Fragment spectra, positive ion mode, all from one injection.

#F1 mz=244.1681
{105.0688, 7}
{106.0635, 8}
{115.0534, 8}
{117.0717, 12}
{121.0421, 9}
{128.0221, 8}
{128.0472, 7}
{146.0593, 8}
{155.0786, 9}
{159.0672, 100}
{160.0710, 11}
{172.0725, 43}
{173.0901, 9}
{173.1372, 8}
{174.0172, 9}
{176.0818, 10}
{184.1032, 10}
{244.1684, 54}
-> Likely formula C16H21NO ([M+H]+, ion C16H22NO+). Likely class: Quinolines and derivatives. Estimated probability 0.95. It comes off at 4.7 min.
Assigned peaks: 105.0688 = C8H9+; 115.0534 = C9H7+; 146.0593 = C9H8NO+ (C7H14 lost); 159.0672 = C10H9NO+•; 244.1684 = C16H22NO+ precursor
Chance of each structure for C16H21NO [M+H]+: HHQ, CCCCCCCc1cc(=O)c2ccccc2[nH]1: 0.32; 2-(5-methylhexyl)-1H-quinolin-4-one, CC(C)CCCCc1cc(=O)c2ccccc2[nH]1: 0.09; not listed: 0.59

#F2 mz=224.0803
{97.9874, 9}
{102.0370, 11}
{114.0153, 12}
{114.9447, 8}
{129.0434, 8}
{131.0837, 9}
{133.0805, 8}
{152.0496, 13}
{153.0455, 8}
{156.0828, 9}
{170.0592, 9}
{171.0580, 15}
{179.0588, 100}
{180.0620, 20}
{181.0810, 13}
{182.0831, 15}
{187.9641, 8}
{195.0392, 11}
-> Likely formula C13H9N3O ([M+H]+, ion C13H10N3O+). Estimated probability 0.96. It comes off at 4.8 min.
Assigned peaks: 129.0434 = C8H5N2+ (C5H5NO lost); 152.0496 = C11H6N+ (C2H4N2O lost); 170.0592 = C11H8NO+ (C2H2N2 lost); 179.0588 = C12H7N2+ (CH3NO lost); 182.0831 = C12H10N2+•
Chance of each structure for C13H9N3O [M+H]+: phenazine-1-carboxamide, NC(=O)c1cccc2nc3ccccc3nc12: 0.43; phenazine-2-carboxamide, NC(=O)c1ccc2nc3ccccc3nc2c1: 0.04; not listed: 0.53

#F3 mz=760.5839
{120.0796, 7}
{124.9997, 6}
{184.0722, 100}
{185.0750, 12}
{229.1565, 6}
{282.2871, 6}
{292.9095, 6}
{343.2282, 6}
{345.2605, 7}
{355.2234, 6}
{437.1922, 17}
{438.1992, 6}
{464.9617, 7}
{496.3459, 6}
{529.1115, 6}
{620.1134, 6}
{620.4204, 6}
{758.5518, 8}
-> phosphatidylcholine; PC 34:1; C42H82NO8P; [M+H]+. It comes off at 6.2 min.
Assigned peaks: 120.0796 = C8H10N+; 124.9997 = C2H6O4P+; 184.0722 = C5H15NO4P+; 229.1565 = C16H21O+; 345.2605 = C19H37O5+

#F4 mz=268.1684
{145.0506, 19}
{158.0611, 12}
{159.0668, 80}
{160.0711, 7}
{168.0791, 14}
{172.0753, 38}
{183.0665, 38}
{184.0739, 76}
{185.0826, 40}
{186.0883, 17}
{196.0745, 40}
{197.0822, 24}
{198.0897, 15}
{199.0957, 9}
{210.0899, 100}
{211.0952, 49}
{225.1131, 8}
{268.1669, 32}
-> C18H22NO+ fits the precursor and fragments; [M+H]+ of C18H21NO. Structure not assigned. It comes off at 6.3 min.
Assigned peaks: 145.0506 = C9H7NO+•; 159.0668 = C10H9NO+•; 168.0791 = C12H10N+; 172.0753 = C11H10NO+ (C7H12 lost); 183.0665 = C12H9NO+•; 184.0739 = C12H10NO+ (C6H12 lost); 185.0826 = C12H11NO+•; 196.0745 = C13H10NO+ (C5H12 lost); 197.0822 = C13H11NO+•; 198.0897 = C13H12NO+ (C5H10 lost); 210.0899 = C14H12NO+ (C4H10 lost); 268.1669 = C18H22NO+ precursor

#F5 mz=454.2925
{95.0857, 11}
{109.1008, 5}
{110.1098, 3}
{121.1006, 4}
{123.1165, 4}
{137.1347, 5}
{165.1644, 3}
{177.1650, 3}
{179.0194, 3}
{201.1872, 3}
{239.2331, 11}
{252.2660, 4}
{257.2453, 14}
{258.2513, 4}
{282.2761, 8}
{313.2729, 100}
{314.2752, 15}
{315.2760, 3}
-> [M+H]+ of LPE 16:0, C21H44NO7P (rule-based lipid annotation). It comes off at 6.7 min.
Assigned peaks: 95.0857 = C7H11+; 109.1008 = C8H13+; 123.1165 = C9H15+; 252.2660 = C17H34N+; 257.2453 = C16H33O2+; 282.2761 = C18H36NO+; 313.2729 = C19H37O3+

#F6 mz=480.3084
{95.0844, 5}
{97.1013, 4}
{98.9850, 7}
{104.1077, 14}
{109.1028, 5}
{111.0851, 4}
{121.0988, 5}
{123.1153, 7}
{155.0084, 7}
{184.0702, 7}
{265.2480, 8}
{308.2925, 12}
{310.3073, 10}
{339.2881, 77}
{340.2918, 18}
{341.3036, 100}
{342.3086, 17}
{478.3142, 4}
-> Ion formula C23H47NO7P+; adduct and structure open. Likely class: Glycerophospholipids. Estimated probability 0.95. It comes off at 6.9 min.
Assigned peaks: 95.0844 = C7H11+; 104.1077 = C5H14NO+; 123.1153 = C9H15+; 308.2925 = C20H38NO+; 310.3073 = C20H40NO+; 339.2881 = C21H39O3+; 341.3036 = C21H41O3+

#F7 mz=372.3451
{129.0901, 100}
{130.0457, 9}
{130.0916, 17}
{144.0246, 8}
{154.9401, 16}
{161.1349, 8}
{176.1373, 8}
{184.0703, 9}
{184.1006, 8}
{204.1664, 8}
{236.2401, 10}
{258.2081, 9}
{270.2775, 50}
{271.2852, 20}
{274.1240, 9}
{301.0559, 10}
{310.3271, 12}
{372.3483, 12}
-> Ion formula C22H46NO3+; adduct and structure open. Estimated probability 0.91. It comes off at 7.0 min.
Assigned peaks: 129.0901 = C7H13O2+; 270.2775 = C17H36NO+; 372.3483 = C22H46NO3+ precursor

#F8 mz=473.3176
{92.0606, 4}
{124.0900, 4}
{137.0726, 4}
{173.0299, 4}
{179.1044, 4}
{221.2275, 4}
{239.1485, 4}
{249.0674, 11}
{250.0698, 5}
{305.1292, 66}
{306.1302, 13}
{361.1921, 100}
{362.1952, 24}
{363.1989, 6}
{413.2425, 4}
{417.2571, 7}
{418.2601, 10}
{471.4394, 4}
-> Likely formula C29H45O3P ([M+H]+, ion C29H46O3P+). Likely class: Benzene and substituted derivatives. Estimated probability 0.90. It comes off at 9.4 min.
Assigned peaks: 305.1292 = C17H22O3P+; 361.1921 = C21H30O3P+
Chance of each structure for C29H45O3P [M+H]+: CC(C)(C)c1ccc(OP(C)(=O)Oc2ccc(C(C)(C)C)cc2C(C)(C)C)c(C(C)(C)C)c1: 0.25; bis(2,4-ditert-butylphenyl) methyl phosphite, COP(Oc1ccc(C(C)(C)C)cc1C(C)(C)C)Oc1ccc(C(C)(C)C)cc1C(C)(C)C: 0.14; Cc1cc(C(C)(C)C)c(OP(O)Oc2ccc(C(C)(C)C)cc2C(C)(C)C)c(C(C)(C)C)c1: 0.11; not listed: 0.50

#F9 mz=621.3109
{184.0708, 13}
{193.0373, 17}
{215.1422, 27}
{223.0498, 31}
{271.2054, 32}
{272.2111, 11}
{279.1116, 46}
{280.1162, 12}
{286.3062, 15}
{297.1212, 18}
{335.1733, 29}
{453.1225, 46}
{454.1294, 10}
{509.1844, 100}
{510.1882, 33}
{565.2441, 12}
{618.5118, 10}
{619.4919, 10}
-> Likely formula C33H50O7P2 ([M+H]+, ion C33H51O7P2+). Estimated probability 0.95. It comes off at 9.5 min.
Assigned peaks: 193.0373 = C3H15O5P2+; 215.1422 = C15H19O+; 271.2054 = C19H27O+; 335.1733 = C12H33O6P2+; 453.1225 = C21H27O7P2+; 454.1294 = C21H28O7P2+•; 509.1844 = C25H35O7P2+; 565.2441 = C29H43O7P2+ (C4H8 lost)
Chance of each structure for C33H50O7P2 [M+H]+: CC(C)(C)c1ccc(OP2OCC3(CO2)COP(=O)(Oc2ccc(C(C)(C)C)cc2C(C)(C)C)OC3)c(C(C)(C)C)c1: 0.45; not listed: 0.55

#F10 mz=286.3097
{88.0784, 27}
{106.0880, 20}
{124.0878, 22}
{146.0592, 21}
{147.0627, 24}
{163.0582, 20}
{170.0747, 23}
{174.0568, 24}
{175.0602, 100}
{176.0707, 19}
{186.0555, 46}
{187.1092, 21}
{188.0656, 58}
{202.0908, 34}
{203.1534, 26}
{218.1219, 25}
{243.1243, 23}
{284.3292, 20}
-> No confident match or formula. It comes off at 10.5 min.

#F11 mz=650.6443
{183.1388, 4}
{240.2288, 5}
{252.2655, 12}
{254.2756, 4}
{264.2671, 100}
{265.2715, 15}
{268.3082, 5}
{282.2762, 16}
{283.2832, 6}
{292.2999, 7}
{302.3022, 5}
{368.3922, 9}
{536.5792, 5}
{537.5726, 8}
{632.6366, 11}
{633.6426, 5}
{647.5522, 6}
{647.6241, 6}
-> Fragments are those of a ceramide. Mass fits Cer 18:1;O2/24:0, C42H83NO3, as [M+H]+. Double-bond positions are not determined. It comes off at 12.4 min.
Assigned peaks: 264.2671 = C18H34N+; 282.2762 = C18H36NO+; 292.2999 = C20H38N+; 302.3022 = C18H40NO2+

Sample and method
Sample origin: Homo sapiens
MS platform: maXis
Material: cystic fibrosis sputum
Dose: pH 8.5
Clinical group: cystic fibrosis
Treatment: culture in medium at set pH
Data set: WinCF pH Experiment Dec 2015
Keywords: Cystic Fibrosis
